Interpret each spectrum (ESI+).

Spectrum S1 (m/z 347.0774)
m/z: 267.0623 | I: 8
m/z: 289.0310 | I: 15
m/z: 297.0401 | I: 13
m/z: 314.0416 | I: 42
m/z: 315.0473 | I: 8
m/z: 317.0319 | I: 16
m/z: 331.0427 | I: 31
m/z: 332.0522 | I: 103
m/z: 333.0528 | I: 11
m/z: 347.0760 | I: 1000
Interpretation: C17H15O8+; most likely C17H14O8 as [M+H]+. No structure assigned. Likely class: Flavonoids. (p = 1.00). Retention time: 6.3 min.
Structure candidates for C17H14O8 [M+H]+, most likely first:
Axillarin, COc1c(O)cc2oc(-c3ccc(O)c(O)c3)c(OC)c(=O)c2c1O 0.30
something else 0.70
Peaks:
347.0760: C17H15O8+ (precursor)
332.0522: C16H12O8+•
317.0319: C15H9O8+ (loss of C2H6)
314.0416: C16H10O7+•
297.0401: C16H9O6+ (loss of CH6O2)

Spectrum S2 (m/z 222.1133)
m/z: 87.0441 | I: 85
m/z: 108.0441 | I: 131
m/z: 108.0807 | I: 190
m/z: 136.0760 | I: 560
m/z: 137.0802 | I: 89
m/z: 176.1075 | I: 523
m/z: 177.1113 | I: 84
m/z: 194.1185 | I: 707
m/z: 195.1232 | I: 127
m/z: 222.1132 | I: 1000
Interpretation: Ion formula C12H16NO3+; adduct and structure open. (p = 0.99). Retention time: 5.5 min.
Peaks:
222.1132: C12H16NO3+ (precursor)
194.1185: C11H16NO2+ (loss of CO)
176.1075: C11H14NO+ (loss of CH2O2)
136.0760: C8H10NO+ (loss of C4H6O2)
108.0807: C7H10N+ (loss of C5H6O3)
108.0441: C6H6NO+ (loss of C6H10O2)
87.0441: C4H7O2+ (loss of C8H9NO)

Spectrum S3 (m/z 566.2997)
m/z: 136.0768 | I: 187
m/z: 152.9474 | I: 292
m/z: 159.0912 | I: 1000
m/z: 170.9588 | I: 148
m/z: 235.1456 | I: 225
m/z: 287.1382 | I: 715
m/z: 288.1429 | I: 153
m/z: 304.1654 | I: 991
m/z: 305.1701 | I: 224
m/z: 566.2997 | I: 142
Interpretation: C30H40N5O6+; most likely C30H39N5O6 as [M+H]+. No structure assigned. Likely class: Polypeptides. (p = 0.96). Retention time: 5.8 min.
Structure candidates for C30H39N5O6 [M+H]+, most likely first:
CC(C)C(N)C(=O)NC(Cc1ccc(O)cc1)C(=O)NC(Cc1c[nH]c2ccccc12)C(=O)NC(C(=O)O)C(C)C (in silico) 0.19
something else 0.81
Peaks:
566.2997: C30H40N5O6+ (precursor)
304.1654: C16H22N3O3+
235.1456: C13H19N2O2+
159.0912: C10H11N2+
136.0768: C8H10NO+

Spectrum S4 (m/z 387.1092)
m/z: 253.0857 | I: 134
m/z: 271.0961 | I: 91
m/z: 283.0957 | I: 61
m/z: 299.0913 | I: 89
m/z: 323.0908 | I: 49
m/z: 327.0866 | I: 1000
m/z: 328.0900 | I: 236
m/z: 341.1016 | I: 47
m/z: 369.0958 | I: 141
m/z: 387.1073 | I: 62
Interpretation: Level 3: C20H18O8 | [M+H]+ | 2-[3-[3-hydroxy-4-(4-hydroxyphenyl)-2,5-dimethoxyphenyl]-5-oxo-2H-furan-2-yl]acetic acid or isomer | COc1cc(C2=CC(=O)OC2CC(=O)O)c(OC)c(O)c1-c1ccc(O)cc1. Retention time: 5.5 min.
Peaks:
387.1073: C20H19O8+ (precursor)
369.0958: C20H17O7+ (loss of H2O)
341.1016: C19H17O6+ (loss of CH2O2)
327.0866: C18H15O6+ (loss of C2H4O2)
323.0908: C19H15O5+ (loss of CH2O2 + H2O)
299.0913: C17H15O5+ (loss of C3H4O3)
283.0957: C17H15O4+ (loss of C3H4O4)
271.0961: C16H15O4+ (loss of C4H4O4)
253.0857: C16H13O3+ (loss of C4H6O5)

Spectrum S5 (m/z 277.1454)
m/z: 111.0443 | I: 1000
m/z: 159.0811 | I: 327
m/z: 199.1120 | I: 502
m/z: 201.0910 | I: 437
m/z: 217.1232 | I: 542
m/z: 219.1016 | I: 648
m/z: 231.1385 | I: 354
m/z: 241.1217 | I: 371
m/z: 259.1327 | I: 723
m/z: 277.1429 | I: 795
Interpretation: Ion formula C16H21O4+; adduct and structure open. (p = 0.96). Retention time: 4.9 min.
Peaks:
277.1429: C16H21O4+ (precursor)
259.1327: C16H19O3+ (loss of H2O)
241.1217: C16H17O2+ (loss of 2 H2O)
231.1385: C15H19O2+ (loss of CH2O2)
219.1016: C13H15O3+ (loss of C3H6O)
217.1232: C14H17O2+ (loss of C2H4O2)
201.0910: C13H13O2+ (loss of C3H8O2)
199.1120: C14H15O+ (loss of C2H6O3)
159.0811: C11H11O+ (loss of C5H10O3)
111.0443: C6H7O2+ (loss of C10H14O2)

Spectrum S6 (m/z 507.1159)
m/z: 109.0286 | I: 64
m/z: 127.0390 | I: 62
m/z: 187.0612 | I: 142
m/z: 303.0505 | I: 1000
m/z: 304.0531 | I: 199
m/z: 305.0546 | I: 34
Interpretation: Level 2: Quercetin-3-O-glucosyl-6''-acetate | C23H22O13 | [M+H]+ | C1(Oc2c(-c3ccc(O)c(O)c3)oc3cc(O)cc(O)c3c2=O)OC(COC(C)=O)C(O)C(O)C1O Isomers are not excluded. Retention time: 4.9 min.
Peaks:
303.0505: C15H11O7+
187.0612: C8H11O5+
127.0390: C6H7O3+
109.0286: C6H5O2+

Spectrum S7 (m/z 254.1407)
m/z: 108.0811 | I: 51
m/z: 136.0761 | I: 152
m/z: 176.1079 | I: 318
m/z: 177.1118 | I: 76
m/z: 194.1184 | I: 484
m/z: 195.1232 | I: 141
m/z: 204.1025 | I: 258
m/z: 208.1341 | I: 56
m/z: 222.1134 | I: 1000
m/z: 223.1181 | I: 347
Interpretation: C13H20NO4+; most likely C13H19NO4 as [M+H]+. No structure assigned. (p = 1.00). Retention time: 5.5 min.
Peaks:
222.1134: C12H16NO3+ (loss of CH4O)
208.1341: C12H18NO2+ (loss of CH2O2)
204.1025: C12H14NO2+ (loss of CH6O2)
194.1184: C11H16NO2+ (loss of C2H4O2)
176.1079: C11H14NO+ (loss of C2H6O3)
136.0761: C8H10NO+ (loss of C5H10O3)
108.0811: C7H10N+ (loss of C6H10O4)

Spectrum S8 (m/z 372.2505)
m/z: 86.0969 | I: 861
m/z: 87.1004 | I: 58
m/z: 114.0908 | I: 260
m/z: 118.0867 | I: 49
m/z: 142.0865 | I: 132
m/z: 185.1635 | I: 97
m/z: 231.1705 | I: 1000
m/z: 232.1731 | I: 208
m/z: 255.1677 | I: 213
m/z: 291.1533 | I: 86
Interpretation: C18H34N3O5+; most likely C18H33N3O5 as [M+H]+. No structure assigned. (p = 0.98). Retention time: 6.2 min.
Peaks:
231.1705: C11H23N2O3+ (loss of C7H11NO2)
142.0865: C7H12NO2+
118.0867: C5H12NO2+
114.0908: C6H12NO+
86.0969: C5H12N+

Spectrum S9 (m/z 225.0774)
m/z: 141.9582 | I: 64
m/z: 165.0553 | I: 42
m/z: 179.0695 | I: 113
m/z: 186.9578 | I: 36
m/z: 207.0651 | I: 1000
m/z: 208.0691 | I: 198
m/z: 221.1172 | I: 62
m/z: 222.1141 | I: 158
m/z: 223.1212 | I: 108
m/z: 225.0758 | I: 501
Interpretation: C11H13O5+; most likely C11H12O5 as [M+H]+. No structure assigned. (p = 0.90). Retention time: 4.8 min.
Peaks:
225.0758: C11H13O5+ (precursor)
207.0651: C11H11O4+ (loss of H2O)
179.0695: C10H11O3+ (loss of CH2O2)
165.0553: C9H9O3+ (loss of C2H4O2)

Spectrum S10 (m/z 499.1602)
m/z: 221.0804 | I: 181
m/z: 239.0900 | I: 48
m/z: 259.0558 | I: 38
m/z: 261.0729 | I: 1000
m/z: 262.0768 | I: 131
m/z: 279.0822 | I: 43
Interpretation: Ion formula C24H28NaO10+; adduct and structure open. (p = 0.99). Retention time: 5.7 min.
Peaks:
279.0822: C21H11O+
261.0729: C12H14NaO5+
239.0900: C10H16NaO5+
221.0804: C12H13O4+

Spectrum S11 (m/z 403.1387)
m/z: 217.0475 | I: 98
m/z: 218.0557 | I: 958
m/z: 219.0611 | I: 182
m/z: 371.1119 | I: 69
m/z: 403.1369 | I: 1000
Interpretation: Ion formula C19H24NaO8+; adduct and structure open. (p = 1.00). Retention time: 5.6 min.
Peaks:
403.1369: C19H24NaO8+ (precursor)
371.1119: C18H20NaO7+ (loss of CH4O)
218.0557: C10H11NaO4+•
217.0475: C10H10NaO4+ (loss of C9H14O4)

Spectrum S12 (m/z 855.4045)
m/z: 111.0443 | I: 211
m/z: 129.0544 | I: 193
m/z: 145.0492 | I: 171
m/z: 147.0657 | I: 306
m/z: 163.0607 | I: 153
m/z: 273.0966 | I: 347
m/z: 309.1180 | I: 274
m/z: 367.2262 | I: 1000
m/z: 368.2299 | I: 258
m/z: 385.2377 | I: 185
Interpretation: C42H63O18+; most likely C42H62O18 as [M+H]+. No structure assigned. Likely class: Steroids and steroid derivatives. (p = 0.91). Retention time: 6.6 min.
Structure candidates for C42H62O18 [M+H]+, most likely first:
Glucoscillaren A, CC1OC(OC2C=C3CCC4C(CCC5(C)C(c6ccc(=O)oc6)CCC45O)C3(C)CC2)C(O)C(O)C1OC1OC(CO)C(OC2OC(CO)C(O)C(O)C2O)C(O)C1O 0.43
CC1OC(OC2C(OC3C(O)C(CO)OC(OC4C=C5CCC6C(CCC7(C)C(c8ccc(=O)oc8)CCC67O)C5(C)CC4)C3O)OC(CO)C(O)C2O)C(O)C(O)C1O 0.12
CC1OC(OC2C(CO)OC(OC3C(CO)OC(OC4C=C5CCC6C(CCC7(C)C(c8ccc(=O)oc8)CCC67O)C5(C)CC4)C(O)C3O)C(O)C2O)C(O)C(O)C1O 0.08
something else 0.37
Peaks:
385.2377: C24H33O4+
367.2262: C24H31O3+
309.1180: C12H21O9+
273.0966: C12H17O7+
163.0607: C6H11O5+
147.0657: C6H11O4+
145.0492: C6H9O4+
129.0544: C6H9O3+
111.0443: C6H7O2+

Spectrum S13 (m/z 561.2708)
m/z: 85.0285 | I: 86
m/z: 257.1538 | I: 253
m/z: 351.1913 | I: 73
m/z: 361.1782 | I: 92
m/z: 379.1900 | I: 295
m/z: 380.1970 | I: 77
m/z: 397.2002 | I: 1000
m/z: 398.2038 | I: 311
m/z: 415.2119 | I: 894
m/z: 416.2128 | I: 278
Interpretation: C30H41O10+; most likely C30H40O10 as [M+H]+. No structure assigned. (p = 0.93). Retention time: 6.5 min.
Peaks:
415.2119: C24H31O6+ (loss of C6H10O4)
397.2002: C24H29O5+ (loss of C6H12O5)
379.1900: C24H27O4+ (loss of C6H14O6)
257.1538: C17H21O2+
85.0285: C4H5O2+

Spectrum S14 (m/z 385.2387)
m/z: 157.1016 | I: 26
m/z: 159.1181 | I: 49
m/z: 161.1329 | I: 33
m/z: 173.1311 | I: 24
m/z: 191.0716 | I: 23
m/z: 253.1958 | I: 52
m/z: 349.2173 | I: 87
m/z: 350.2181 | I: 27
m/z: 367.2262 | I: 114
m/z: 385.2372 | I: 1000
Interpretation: Tentative: Resibufogenin (C24H32O4, [M+H]+), CC12CCC(O)CC1CCC1C2CCC2(C)C(c3ccc(=O)oc3)CC3OC312, or a close isomer. Possibly an in-source product of S12. Retention time: 6.6 min.
Peaks:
385.2372: C24H33O4+ (precursor)
367.2262: C24H31O3+ (loss of H2O)
349.2173: C24H29O2+ (loss of 2 H2O)
253.1958: C19H25+ (loss of C5H8O4)
191.0716: C11H11O3+ (loss of C13H22O)
161.1329: C12H17+
159.1181: C12H15+
157.1016: C12H13+

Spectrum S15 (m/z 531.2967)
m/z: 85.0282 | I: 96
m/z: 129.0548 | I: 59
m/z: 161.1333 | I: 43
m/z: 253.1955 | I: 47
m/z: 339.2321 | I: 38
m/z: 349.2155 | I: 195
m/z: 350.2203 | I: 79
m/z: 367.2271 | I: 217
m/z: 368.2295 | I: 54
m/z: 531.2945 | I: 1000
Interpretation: Level 3: C30H42O8 | [M+H]+ | Proscillaridin or isomer | CC1OC(OC2C=C3CCC4C(CCC5(C)C(c6ccc(=O)oc6)CCC45O)C3(C)CC2)C(O)C(O)C1O. Retention time: 6.6 min.
Peaks:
531.2945: C30H43O8+ (precursor)
367.2271: C24H31O3+ (loss of C6H12O5)
349.2155: C24H29O2+ (loss of C6H14O6)
339.2321: C23H31O2+ (loss of C7H12O6)
253.1955: C19H25+
161.1333: C12H17+
129.0548: C6H9O3+
85.0282: C4H5O2+

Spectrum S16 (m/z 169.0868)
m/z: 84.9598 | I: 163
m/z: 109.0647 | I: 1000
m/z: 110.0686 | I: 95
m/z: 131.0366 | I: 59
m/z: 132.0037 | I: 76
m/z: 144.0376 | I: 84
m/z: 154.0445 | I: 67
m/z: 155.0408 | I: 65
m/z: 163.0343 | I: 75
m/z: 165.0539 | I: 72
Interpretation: Ion formula C9H13O3+; adduct and structure open. (p = 0.97). Retention time: 5.6 min.
Peaks:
109.0647: C7H9O+ (loss of C2H4O2)

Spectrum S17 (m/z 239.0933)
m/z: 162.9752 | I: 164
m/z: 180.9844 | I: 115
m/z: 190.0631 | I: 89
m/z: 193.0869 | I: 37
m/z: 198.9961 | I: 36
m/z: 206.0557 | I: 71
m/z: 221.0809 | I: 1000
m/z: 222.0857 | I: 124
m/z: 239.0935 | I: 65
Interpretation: C12H15O5+; most likely C12H14O5 as [M+H]+. No structure assigned. (p = 0.90). Retention time: 5.8 min.
Structure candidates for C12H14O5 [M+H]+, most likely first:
3,4,5-Trimethoxycinnamic acid, COc1cc(C=CC(=O)O)cc(OC)c1OC 0.28
2, 3, 4-Trimethoxycinnamate, COc1ccc(C=CC(=O)O)c(OC)c1OC 0.06
COc1cc2c(c(O)c1OC)C(=O)OC(C)C2 0.03
something else 0.63
Peaks:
239.0935: C12H15O5+ (precursor)
221.0809: C12H13O4+ (loss of H2O)

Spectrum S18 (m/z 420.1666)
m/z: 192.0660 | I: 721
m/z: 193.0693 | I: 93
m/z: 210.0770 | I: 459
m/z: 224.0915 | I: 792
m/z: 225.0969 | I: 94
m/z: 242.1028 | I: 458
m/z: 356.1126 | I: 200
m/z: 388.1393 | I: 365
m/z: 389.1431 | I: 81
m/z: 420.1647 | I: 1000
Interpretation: C21H26NO8+; most likely C21H25NO8 as [M+H]+. No structure assigned. (p = 0.99). Retention time: 5.8 min.
Structure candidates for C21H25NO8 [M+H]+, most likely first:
COC(=O)C1=C(C)N=C(C)C(C(=O)OC)C1c1cc(C(=O)OC)c(OC)cc1OC 0.11
something else 0.89
Peaks:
420.1647: C21H26NO8+ (precursor)
388.1393: C20H22NO7+ (loss of CH4O)
356.1126: C19H18NO6+ (loss of C2H8O2)
242.1028: C11H16NO5+ (loss of C10H10O3)
224.0915: C11H14NO4+ (loss of C10H12O4)
210.0770: C10H12NO4+
192.0660: C10H10NO3+

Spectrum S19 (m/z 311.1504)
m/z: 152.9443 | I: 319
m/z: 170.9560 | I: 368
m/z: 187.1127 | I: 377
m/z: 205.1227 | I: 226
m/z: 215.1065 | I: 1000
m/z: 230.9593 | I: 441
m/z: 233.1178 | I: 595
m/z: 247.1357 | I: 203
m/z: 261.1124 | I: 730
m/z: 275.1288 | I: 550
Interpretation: C16H23O6+; most likely C16H22O6 as [M+H]+. No structure assigned. (p = 0.93). Retention time: 6.0 min.
Peaks:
275.1288: C16H19O4+ (loss of 2 H2O)
261.1124: C15H17O4+ (loss of CH6O2)
233.1178: C14H17O3+ (loss of C2H6O3)
215.1065: C14H15O2+ (loss of C2H8O4)
205.1227: C13H17O2+ (loss of C3H6O4)
187.1127: C13H15O+ (loss of C3H8O5)

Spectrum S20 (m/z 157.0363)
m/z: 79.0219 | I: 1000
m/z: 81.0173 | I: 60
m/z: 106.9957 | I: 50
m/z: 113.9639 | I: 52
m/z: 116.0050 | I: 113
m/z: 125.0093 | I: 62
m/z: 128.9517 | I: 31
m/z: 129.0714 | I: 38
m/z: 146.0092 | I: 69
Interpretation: Ion formula C4H13O2S2+; adduct and structure open. (p = 0.97). Retention time: 5.6 min.
Peaks:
125.0093: C3H9OS2+ (loss of CH4O)
79.0219: C2H7OS+ (loss of C2H6OS)

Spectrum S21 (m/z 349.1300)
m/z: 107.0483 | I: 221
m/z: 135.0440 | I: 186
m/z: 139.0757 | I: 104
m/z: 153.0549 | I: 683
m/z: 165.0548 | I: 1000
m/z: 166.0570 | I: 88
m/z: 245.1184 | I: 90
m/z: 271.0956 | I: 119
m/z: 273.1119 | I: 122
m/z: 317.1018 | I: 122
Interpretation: C18H21O7+; most likely C18H20O7 as [M+H]+. No structure assigned. (p = 0.95). Retention time: 5.6 min.
Structure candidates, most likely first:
COC1(C)C(O)C(=O)C(C)=C2Oc3c(C)c(O)cc(C)c3C(=O)OC21 as [M+H]+ 0.06
Roseopurpurin A, COC1(C)C(O)C(O)=C(C)C(=O)C1Oc1c(C)c(O)cc(C)c1C(=O)O as [M+H-H2O]+ 0.05
Roseopurpurin C, COC1(C)C(O)C(=O)C(C)=C2OC(=O)c3c(C)cc(O)c(C)c3OC21 as [M+H]+ 0.05
something else 0.84
Peaks:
317.1018: C17H17O6+ (loss of CH4O)
273.1119: C16H17O4+ (loss of C2H4O3)
271.0956: C16H15O4+ (loss of C2H6O3)
245.1184: C15H17O3+ (loss of C3H4O4)
165.0548: C9H9O3+ (loss of C9H12O4)
153.0549: C8H9O3+ (loss of C10H12O4)
139.0757: C8H11O2+
135.0440: C8H7O2+

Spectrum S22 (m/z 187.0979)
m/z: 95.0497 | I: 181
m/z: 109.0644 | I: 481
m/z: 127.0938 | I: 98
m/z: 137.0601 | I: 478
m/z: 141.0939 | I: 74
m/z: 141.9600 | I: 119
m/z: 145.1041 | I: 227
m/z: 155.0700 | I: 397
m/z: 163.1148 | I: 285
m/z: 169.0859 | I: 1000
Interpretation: C9H15O4+; most likely C9H14O4 as [M+H]+. No structure assigned. (p = 0.92). Retention time: 5.0 min.
Peaks:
169.0859: C9H13O3+ (loss of H2O)
155.0700: C8H11O3+ (loss of CH4O)
137.0601: C8H9O2+ (loss of CH6O2)
109.0644: C7H9O+ (loss of C2H6O3)
95.0497: C6H7O+ (loss of C3H8O3)

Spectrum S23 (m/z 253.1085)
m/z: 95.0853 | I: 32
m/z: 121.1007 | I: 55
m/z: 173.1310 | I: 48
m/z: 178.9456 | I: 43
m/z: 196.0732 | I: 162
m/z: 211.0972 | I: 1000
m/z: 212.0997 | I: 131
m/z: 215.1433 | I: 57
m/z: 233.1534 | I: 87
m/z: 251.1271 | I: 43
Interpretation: Ion formula C13H17O5+; adduct and structure open. (p = 0.99). Retention time: 5.8 min.
Structure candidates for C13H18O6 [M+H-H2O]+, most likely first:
COc1cc(CCC(=O)O)c(OC)c(OC)c1OC (in silico) 0.08
COc1cc(OC)c(OC)c(CCC(=O)O)c1OC (in silico) 0.04
COc1cc(OC)c(OC)c(OC)c1CCC(=O)O (in silico) 0.03
something else 0.85
Peaks:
211.0972: C11H15O4+ (loss of C2H2O)
196.0732: C10H12O4+•
121.1007: C9H13+ (loss of C4H4O5)

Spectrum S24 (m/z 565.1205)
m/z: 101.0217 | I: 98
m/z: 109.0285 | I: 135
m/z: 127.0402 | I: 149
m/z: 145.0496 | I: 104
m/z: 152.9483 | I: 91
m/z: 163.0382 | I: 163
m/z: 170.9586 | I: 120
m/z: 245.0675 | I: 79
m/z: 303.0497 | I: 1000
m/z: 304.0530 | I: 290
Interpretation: C25H25O15+; most likely C25H24O15 as [M+H]+. No structure assigned. (p = 0.93). Retention time: 5.1 min.
Structure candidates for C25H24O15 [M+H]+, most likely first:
O=C(O)CC(=O)COCC1OC(Oc2c(-c3ccc(O)c(O)c3)oc3cc(O)cc(O)c3c2=O)C(O)C(O)C1O 0.08
O=C(O)CCC(=O)OCC1OC(Oc2c(-c3ccc(O)c(O)c3)oc3cc(O)cc(O)c3c2=O)C(O)C(O)C1O (in silico) 0.05
something else 0.87
Peaks:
303.0497: C15H11O7+
245.0675: C10H13O7+
145.0496: C6H9O4+
127.0402: C6H7O3+
109.0285: C6H5O2+

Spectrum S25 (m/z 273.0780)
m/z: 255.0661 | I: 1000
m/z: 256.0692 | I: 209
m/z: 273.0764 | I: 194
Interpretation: C15H13O5+; most likely C15H12O5 as [M+H]+. No structure assigned. (p = 0.88). Retention time: 5.9 min.
Structure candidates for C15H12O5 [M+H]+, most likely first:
Toralactone, COc1cc(O)c2c(O)c3c(=O)oc(C)cc3cc2c1 0.09
CC1=Cc2cc3c(c(O)c2C(C)O1)C(=O)C=C(O)C3=O 0.04
alternariol monomethyl ether, COc1cc(O)c2c(=O)oc3cc(O)cc(C)c3c2c1 0.03
something else 0.84
Peaks:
273.0764: C15H13O5+ (precursor)
255.0661: C15H11O4+ (loss of H2O)

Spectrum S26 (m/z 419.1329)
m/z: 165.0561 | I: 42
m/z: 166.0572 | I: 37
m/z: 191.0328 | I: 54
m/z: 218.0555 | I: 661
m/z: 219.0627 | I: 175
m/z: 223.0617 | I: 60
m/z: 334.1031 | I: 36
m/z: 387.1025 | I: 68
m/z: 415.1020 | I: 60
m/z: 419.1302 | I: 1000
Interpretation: C19H24NaO9+; most likely C19H24O9 as [M+Na]+. No structure assigned. (p = 0.96). Retention time: 5.4 min.
Peaks:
419.1302: C19H24NaO9+ (precursor)
223.0617: C11H11O5+ (loss of C8H13NaO4)
219.0627: C10H12NaO4+
218.0555: C10H11NaO4+•
191.0328: C8H8NaO4+

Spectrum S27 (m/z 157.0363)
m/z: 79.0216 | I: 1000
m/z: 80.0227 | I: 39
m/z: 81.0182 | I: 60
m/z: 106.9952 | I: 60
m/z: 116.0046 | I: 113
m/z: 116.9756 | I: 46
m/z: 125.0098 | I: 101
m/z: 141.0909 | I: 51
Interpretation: Ion formula C4H13O2S2+; adduct and structure open. (p = 0.97). Retention time: 4.8 min.
Peaks:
125.0098: C3H9OS2+ (loss of CH4O)
79.0216: C2H7OS+ (loss of C2H6OS)

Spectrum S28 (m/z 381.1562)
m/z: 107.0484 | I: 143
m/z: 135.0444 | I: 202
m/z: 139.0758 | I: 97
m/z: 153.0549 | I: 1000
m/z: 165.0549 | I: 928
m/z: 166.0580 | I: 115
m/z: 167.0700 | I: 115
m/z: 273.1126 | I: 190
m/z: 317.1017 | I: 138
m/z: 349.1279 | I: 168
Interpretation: Putatively methyl 4-(4,6-dihydroxy-5-methoxy-2,5-dimethyl-3-oxocyclohexen-1-yl)oxy-2-hydroxy-3,6-dimethylbenzoate (C19H24O8, [M+H]+): COC(=O)c1c(C)cc(OC2=C(C)C(=O)C(O)C(C)(OC)C2O)c(C)c1O Alternative with the same formula: methyl 2-(4,5-dihydroxy-6-methoxy-3,6-dimethyl-2-oxocyclohex-3-en-1-yl)oxy-4-hydroxy-3,6-dimethylbenzoate (COC(=O)c1c(C)cc(O)c(C)c1OC1C(=O)C(C)=C(O)C(O)C1(C)OC). Retention time: 5.7 min.
Peaks:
349.1279: C18H21O7+ (loss of CH4O)
317.1017: C17H17O6+ (loss of C2H8O2)
273.1126: C16H17O4+ (loss of C3H8O4)
167.0700: C9H11O3+
165.0549: C9H9O3+
153.0549: C8H9O3+
139.0758: C8H11O2+
135.0444: C8H7O2+
107.0484: C7H7O+

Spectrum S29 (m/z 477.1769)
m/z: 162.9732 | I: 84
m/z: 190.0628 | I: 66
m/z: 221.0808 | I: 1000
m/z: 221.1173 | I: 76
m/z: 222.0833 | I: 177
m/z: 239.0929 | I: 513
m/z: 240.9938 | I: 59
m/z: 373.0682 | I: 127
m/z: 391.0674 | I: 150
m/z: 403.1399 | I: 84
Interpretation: Ion formula C24H29O10+; adduct and structure open. (p = 0.96). Retention time: 5.8 min.
Peaks:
403.1399: C21H23O8+ (loss of C3H6O2)
391.0674: C18H15O10+ (loss of C6H14)
239.0929: C12H15O5+
221.1173: C13H17O3+
221.0808: C12H13O4+

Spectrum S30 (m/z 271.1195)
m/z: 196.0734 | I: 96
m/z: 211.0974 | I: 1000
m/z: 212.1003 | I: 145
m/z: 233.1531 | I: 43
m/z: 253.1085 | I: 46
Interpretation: C13H19O6+; most likely C13H18O6 as [M+H]+. No structure assigned. (p = 0.98). Retention time: 5.8 min.
Structure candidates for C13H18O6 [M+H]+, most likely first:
COc1cc(CCC(=O)O)c(OC)c(OC)c1OC (in silico) 0.14
something else 0.86
Peaks:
253.1085: C13H17O5+ (loss of H2O)
211.0974: C11H15O4+ (loss of C2H4O2)

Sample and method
MS platform: Maxis II HD Bruker q-TOF
Study design: A spectral library dataset of NIH natural products plate 15 acquired with different MS/MS precursor filtering (isolation) windows from 0.5 to 10 Da. The design tests how window width affects acquisition; blanks are included.
Preparation in this study: Natural product library plate 15 injected at 5 or 10 uL; Bruker Maxis II HD q-TOF, data-dependent MS/MS with varied filtering windows.
Material: NIH natural products library plate 15
Method: filtering window 8 Da
Data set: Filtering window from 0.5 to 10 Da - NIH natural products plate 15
